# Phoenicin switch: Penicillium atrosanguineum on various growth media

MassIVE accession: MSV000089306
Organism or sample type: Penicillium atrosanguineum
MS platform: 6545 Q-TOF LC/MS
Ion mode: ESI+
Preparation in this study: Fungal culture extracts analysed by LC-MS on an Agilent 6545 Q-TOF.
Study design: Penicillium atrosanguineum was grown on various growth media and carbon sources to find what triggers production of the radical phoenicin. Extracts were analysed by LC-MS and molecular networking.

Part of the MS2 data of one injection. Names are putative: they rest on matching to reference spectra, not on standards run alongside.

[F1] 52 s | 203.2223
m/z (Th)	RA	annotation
42.0335	9	C2H4N+
43.0548	3
55.0546	7	C4H7+
56.0487	5	C3H6N+
58.0654	17	C3H8N+
72.0803	14	C4H10N+
84.0807	100	C5H10N+
112.1114	5
Annotation: Spermine, C10H26N4, [M+H]+, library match (level 2). SMILES NCCCNCCCCNCCCN

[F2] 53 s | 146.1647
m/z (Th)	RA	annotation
58.0652	10	C3H8N+ (C4H12N2 lost)
72.0801	100	C4H10N+ (*CCCCN)
75.0917	10	C3H11N2+ (C4H9N lost)
84.0797	5
112.1117	26
129.1385	14	C7H17N2+ (NH3 lost)
146.1654	16	C7H20N3+ (precursor)
Annotation: Putatively spermidine (C7H19N3, [M+H]+): NCCCCNCCCN

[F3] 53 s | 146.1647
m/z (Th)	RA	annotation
58.0652	7	C3H8N+ (C4H12N2 lost)
72.0802	100	C4H10N+ (*CCCCN)
84.0797	11
112.1112	12
Annotation: C7H19N3, seen as [M+H]+. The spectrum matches spermidine, NCCCCNCCCN (MSI level 2). Regioisomers cannot be ruled out by MS2.

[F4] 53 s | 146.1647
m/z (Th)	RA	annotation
42.0333	43	C2H4N+
43.0530	4
55.0540	18	C4H7+ (C3H13N3 lost)
56.9667	3
57.0687	3
58.0651	35	C3H8N+ (C4H12N2 lost)
70.0645	6	C4H8N+ (C3H12N2 lost)
72.0806	100	C4H10N+ (*CCCCN)
78.0341	8
84.0795	54
Annotation: [M+H]+, C7H19N3, NCCCCNCCCN, spermidine [level 2] Stereochemistry is not determined.

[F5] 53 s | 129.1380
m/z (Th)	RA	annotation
55.0529	5
58.0652	17	C3H8N+ (C4H9N lost)
72.0798	18	C4H10N+ (C3H7N lost)
84.0798	43	C5H10N+ (C2H7N lost)
88.9814	3
112.1119	100	C7H14N+ (NH3 lost)
129.1383	63	C7H17N2+ (precursor)
Annotation: Ion formula C7H17N2+; adduct and structure open. Class: Organonitrogen compounds. May be an in-source fragment.

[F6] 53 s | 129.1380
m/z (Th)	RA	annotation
56.0489	7	C3H6N+ (C4H11N lost)
58.0651	7	C3H8N+ (C4H9N lost)
69.0690	6	C5H9+ (C2H8N2 lost)
72.0797	15	C4H10N+ (C3H7N lost)
84.0804	100	C5H10N+ (C2H7N lost)
112.1110	45	C7H14N+ (NH3 lost)
Annotation: Ion formula C7H17N2+; adduct and structure open. May be an in-source fragment.

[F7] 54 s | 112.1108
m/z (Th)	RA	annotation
42.0333	100	C2H4N+ (C5H10 lost)
43.0293	15
55.0534	96	C4H7+ (C3H7N lost)
55.9334	34
65.0392	3
84.0796	85
Annotation: Ion formula C7H14N+; adduct and structure open.

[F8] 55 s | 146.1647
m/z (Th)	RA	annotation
41.0377	9	C3H5+
42.0333	29	C2H4N+
44.0488	11	C2H6N+
53.0384	3	C4H5+ (C3H15N3 lost)
55.0545	12	C4H7+ (C3H13N3 lost)
56.0496	3	C3H6N+ (C4H14N2 lost)
58.0652	17	C3H8N+ (C4H12N2 lost)
70.0637	5
72.0804	100	C4H10N+ (*CCCCN)
84.0802	35
Annotation: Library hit: spermidine; C7H19N3; [M+H]+; NCCCCNCCCN.
